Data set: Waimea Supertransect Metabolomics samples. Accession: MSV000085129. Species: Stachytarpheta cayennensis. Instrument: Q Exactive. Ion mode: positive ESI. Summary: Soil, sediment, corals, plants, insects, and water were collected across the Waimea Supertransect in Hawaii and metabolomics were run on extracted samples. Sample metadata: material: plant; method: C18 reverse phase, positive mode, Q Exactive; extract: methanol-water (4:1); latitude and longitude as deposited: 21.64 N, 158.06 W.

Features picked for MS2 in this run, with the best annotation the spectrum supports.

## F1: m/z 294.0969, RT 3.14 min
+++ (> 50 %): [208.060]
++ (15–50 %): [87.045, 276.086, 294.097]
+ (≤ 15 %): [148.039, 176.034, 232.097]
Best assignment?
Ion C14H16NO6+, likely [M+H]+ of C14H15NO6; structure open.
Peaks:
  m/z 294.097 precursor
  m/z 232.097 C13H14NO3+ (loss of CH2O3)
  m/z 208.060 C10H10NO4+ (loss of C4H6O2)
  m/z 176.034 C9H6NO3+ (loss of C5H10O3)
  m/z 87.045 C4H7O2+

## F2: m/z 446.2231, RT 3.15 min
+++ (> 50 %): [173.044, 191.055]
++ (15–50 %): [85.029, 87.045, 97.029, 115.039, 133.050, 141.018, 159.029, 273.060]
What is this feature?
The ion is C17H36NO12+. This ion alone may not settle the call.
Peaks:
  m/z 191.055 C7H11O6+
  m/z 173.044 C7H9O5+
  m/z 159.029 C6H7O5+
  m/z 141.018 C6H5O4+
  m/z 133.050 C5H9O4+
  m/z 115.039 C5H7O3+
  m/z 97.029 C5H5O2+
  m/z 87.045 C4H7O2+
  m/z 85.029 C4H5O2+

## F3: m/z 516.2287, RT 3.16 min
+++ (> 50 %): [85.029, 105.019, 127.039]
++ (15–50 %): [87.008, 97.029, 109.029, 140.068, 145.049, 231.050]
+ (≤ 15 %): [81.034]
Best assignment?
Ion C20H38NO14+, likely [M+NH4]+ of C20H34O14; structure open.
Peaks:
  m/z 231.050 C9H11O7+
  m/z 145.049 C6H9O4+
  m/z 127.039 C6H7O3+
  m/z 109.029 C6H5O2+
  m/z 105.019 C3H5O4+
  m/z 97.029 C5H5O2+
  m/z 87.008 C3H3O3+
  m/z 85.029 C4H5O2+
  m/z 81.034 C5H5O+

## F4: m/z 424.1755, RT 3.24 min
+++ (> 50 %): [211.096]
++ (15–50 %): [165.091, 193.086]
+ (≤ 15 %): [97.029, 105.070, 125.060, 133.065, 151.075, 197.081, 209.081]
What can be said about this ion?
Ion formula probably C24H26NO6+. This ion alone may not settle the call.
Peaks:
  m/z 211.096 C11H15O4+
  m/z 209.081 C11H13O4+
  m/z 197.081 C10H13O4+
  m/z 193.086 C11H13O3+
  m/z 165.091 C10H13O2+
  m/z 151.075 C9H11O2+
  m/z 133.065 C9H9O+
  m/z 125.060 C7H9O2+
  m/z 105.070 C8H9+
  m/z 97.029 C5H5O2+

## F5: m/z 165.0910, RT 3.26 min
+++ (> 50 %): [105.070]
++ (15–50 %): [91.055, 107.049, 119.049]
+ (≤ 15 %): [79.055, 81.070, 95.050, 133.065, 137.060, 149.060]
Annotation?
The ion is C10H13O2+. May be an in-source fragment of F4.
Peaks:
  m/z 149.060 C9H9O2+ (loss of CH4)
  m/z 137.060 C8H9O2+ (loss of C2H4)
  m/z 133.065 C9H9O+ (loss of CH4O)
  m/z 119.049 C8H7O+ (loss of C2H6O)
  m/z 107.049 C7H7O+ (loss of C3H6O)
  m/z 105.070 C8H9+ (loss of C2H4O2)
  m/z 95.050 C6H7O+ (loss of C4H6O)
  m/z 91.055 C7H7+ (loss of C3H6O2)
  m/z 81.070 C6H9+ (loss of C4H4O2)
  m/z 79.055 C6H7+ (loss of C4H6O2)
